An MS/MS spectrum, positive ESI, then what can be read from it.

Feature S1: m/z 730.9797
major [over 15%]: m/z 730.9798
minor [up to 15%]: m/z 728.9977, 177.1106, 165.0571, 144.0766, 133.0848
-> Unassigned. RT = 10.6 min

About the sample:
Organism listed for the study: Homo sapiens
Instrument: maXis
Material: child mattress dust
Health: no asthma
Data set: Mattress Dust
